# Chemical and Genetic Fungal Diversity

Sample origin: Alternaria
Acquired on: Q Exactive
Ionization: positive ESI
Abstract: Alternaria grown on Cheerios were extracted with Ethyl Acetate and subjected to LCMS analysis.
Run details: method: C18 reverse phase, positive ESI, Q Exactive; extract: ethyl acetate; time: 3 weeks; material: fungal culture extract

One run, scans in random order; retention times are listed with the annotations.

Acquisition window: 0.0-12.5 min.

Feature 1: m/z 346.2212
DOMINANT (> 20 %)	102.091 [C5H12NO+]	123.117 [C9H15+]	246.133 [C11H20NO5+]	346.221 [precursor]
INTERMEDIATE (5–20 %)	81.070 [C6H9+]	84.081 [C5H10N+]	85.065 [C5H9O+]	145.049 [C6H9O4+]	189.076 [C8H13O5+]	206.102 [C8H16NO5+]
Feature 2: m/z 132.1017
DOMINANT (> 20 %)	86.096 [C5H12N+ (loss of CH2O2)]
INTERMEDIATE (5–20 %)	69.070 [C5H9+ (loss of CH5NO2)]	72.081 [C4H10N+ (loss of C2H4O2)]	87.100	105.070	122.019	132.101 [precursor]
MINOR (≤ 5 %)	88.004	88.022	91.054
Feature 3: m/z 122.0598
DOMINANT (> 20 %)	79.018 [C5H3O+ (loss of C2H5N)]	88.023	94.065 [C6H8N+ (loss of CO)]	122.060 [precursor]
INTERMEDIATE (5–20 %)	56.965	79.054 [C6H7+ (loss of HNCO)]	93.070	95.049 [C6H7O+ (loss of HCN)]	105.033 [C7H5O+ (loss of NH3)]
MINOR (≤ 5 %)	67.054 [C5H7+ (loss of C2HNO)]
Feature 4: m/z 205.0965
DOMINANT (> 20 %)	146.060 [C9H8NO+ (loss of C2H5NO)]	188.070 [C11H10NO2+ (loss of NH3)]
INTERMEDIATE (5–20 %)	118.065 [C8H8N+ (loss of C3H5NO2)]	144.080 [C10H10N+ (loss of CH3NO2)]	159.091 [C10H11N2+ (loss of CH2O2)]	188.035	189.074	205.098 [precursor]
MINOR (≤ 5 %)	132.080 [C9H10N+ (loss of C2H3NO2)]	170.060 [C11H8NO+ (loss of H2O + NH3)]
Feature 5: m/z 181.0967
DOMINANT (> 20 %)	111.968	121.076 [C7H9N2+ (loss of C2H4O2)]	133.076 [C8H9N2+ (loss of CH4O2)]	135.091 [C8H11N2+ (loss of CH2O2)]	145.076 [C9H9N2+ (loss of 2 H2O)]	153.102 [C8H13N2O+ (loss of CO)]	163.086 [C9H11N2O+ (loss of H2O)]	181.096 [precursor]
INTERMEDIATE (5–20 %)	129.979	163.075
Feature 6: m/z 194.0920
DOMINANT (> 20 %)	194.092 [precursor]
INTERMEDIATE (5–20 %)	134.060 [C8H8NO+ (loss of CH4N2O)]	135.044 [C8H7O2+ (loss of CH5N3)]	152.070 [C8H10NO2+ (loss of CH2N2)]
MINOR (≤ 5 %)	107.049 [C7H7O+ (loss of C2H5N3O)]	152.082 [C7H10N3O+ (loss of C2H2O)]	153.054	166.097 [C8H12N3O+ (loss of CO)]	176.082 [C9H10N3O+ (loss of H2O)]	177.054
Feature 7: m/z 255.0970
DOMINANT (> 20 %)	131.073 [C9H9N+•]	165.066 [C8H9N2O2+ (loss of C3H6O3)]	177.066 [C9H9N2O2+ (loss of C2H6O3)]	195.076 [C9H11N2O3+ (loss of C2H4O2)]	237.087 [C11H13N2O4+ (loss of H2O)]
INTERMEDIATE (5–20 %)	83.085 [C6H11+]	95.085 [C7H11+]	167.143	173.083	207.076 [C10H11N2O3+ (loss of CH4O2)]
Feature 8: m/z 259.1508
DOMINANT (> 20 %)	165.088 [C6H9N6+ (loss of C3H10O3)]	195.098 [C7H11N6O+ (loss of C2H8O2)]
INTERMEDIATE (5–20 %)	151.072	227.124 [C8H15N6O2+ (loss of CH4O)]	231.065
MINOR (≤ 5 %)	166.092	196.102	203.070
Feature 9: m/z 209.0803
DOMINANT (> 20 %)	69.033 [C4H5O+]	84.959	123.044 [C7H7O2+ (loss of C4H6O2)]	149.023 [C8H5O3+ (loss of C3H8O)]	163.075 [C10H11O2+ (loss of CH2O2)]	191.070 [C11H11O3+ (loss of H2O)]	209.080 [precursor]
INTERMEDIATE (5–20 %)	143.996	149.059 [C9H9O2+ (loss of C2H4O2)]	167.070 [C9H11O3+ (loss of C2H2O)]
Feature 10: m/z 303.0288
DOMINANT (> 20 %)	118.065 [C8H8N+]	130.065 [C9H8N+]	146.060 [C9H8NO+]	158.060 [C10H8NO+]	163.086 [C9H11N2O+]	206.036 [C11H9ClNO+ (loss of CH4ClNO2)]	219.031 [C11H8ClN2O+ (loss of CH5ClO2)]	255.008 [C11H9Cl2N2O+ (loss of CH4O2)]	273.019 [C11H11Cl2N2O2+ (loss of CH2O)]	285.018 [C12H11Cl2N2O2+ (loss of H2O)]
Feature 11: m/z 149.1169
DOMINANT (> 20 %)	59.049 [C3H7O+ (loss of C4H10O2)]	73.065 [C4H9O+ (loss of C3H8O2)]	93.070	121.028	121.065
INTERMEDIATE (5–20 %)	94.065	103.054	105.033	122.060	131.049

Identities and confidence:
1 (346.2212): Ion C17H32NO6+, likely [M+H]+ of C17H31NO6; structure open. Retention time: 0.7 min.
Structure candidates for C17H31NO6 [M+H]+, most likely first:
CC1(C)CC(O)CC(C)(C)N1CCOC(=O)CCC(=O)OCCO (in silico) (16%)
COC(=O)CC(OCCN1C(C)(C)CC(O)CC1(C)C)C(=O)OC (3%)
other (81%)
2 (132.1017): Ion C6H14NO2+, likely [M+H]+ of C6H13NO2; structure open. Retention time: 0.8 min.
Structure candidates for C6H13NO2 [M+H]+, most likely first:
Leucine, CC(C)CC(N)C(=O)O (15%)
Isoleucine, CCC(C)C(N)C(=O)O (4%)
Norleucine, CCCCC(N)C(=O)O (4%)
other (77%)
3 (122.0598): Ion formula C7H8NO+; adduct and structure open. Retention time: 1.2 min.
Structure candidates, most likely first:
Benzamide, NC(=O)c1ccccc1 as [M+H]+ (18%)
Gabaculine, NC1C=CC=C(C(=O)O)C1 as [M+H-H2O]+ (7%)
NC=C1C=CC=CC1=O as [M+H]+ (3%)
6-aminocyclohexa-1,3-diene-1-carboxylic acid, NC1CC=CC=C1C(=O)O as [M+H-H2O]+ (3%)
other (69%)
4 (205.0965): [M+H]+ of Tryptophan (C11H12N2O2); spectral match. NC(Cc1c[nH]c2ccccc12)C(=O)O The isomer O=C(O)CNCc1c[nH]c2ccccc12 fits about as well. Retention time: 0.7 min.
5 (181.0967): Ion formula C9H13N2O2+; adduct and structure open. Retention time: 0.9 min.
6 (194.0920): Ion formula C9H12N3O2+; adduct and structure open. Retention time: 1.1 min.
7 (255.0970): Ion formula C11H15N2O5+; adduct and structure open. Retention time: 1.2 min.
8 (259.1508): Ion C9H19N6O3+, likely [M+H]+ of C9H18N6O3; structure open. Likely class: Triazines. Retention time: 1.5 min.
Structure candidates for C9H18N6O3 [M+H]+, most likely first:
COCNc1nc(NCOC)nc(NCOC)n1 (45%)
COCNc1nc(N)nc(N(COC)COC)n1 (24%)
other (31%)
9 (209.0803): Level 4: C11H13O4+. Retention time: 1.1 min.
10 (303.0288): Ion C12H13Cl2N2O3+, likely [M+H]+ of C12H12Cl2N2O3; structure open. Retention time: 1.1 min.
11 (149.1169): Ion C7H17O3+, likely [M+H]+ of C7H16O3; structure open. Retention time: 1.5 min.
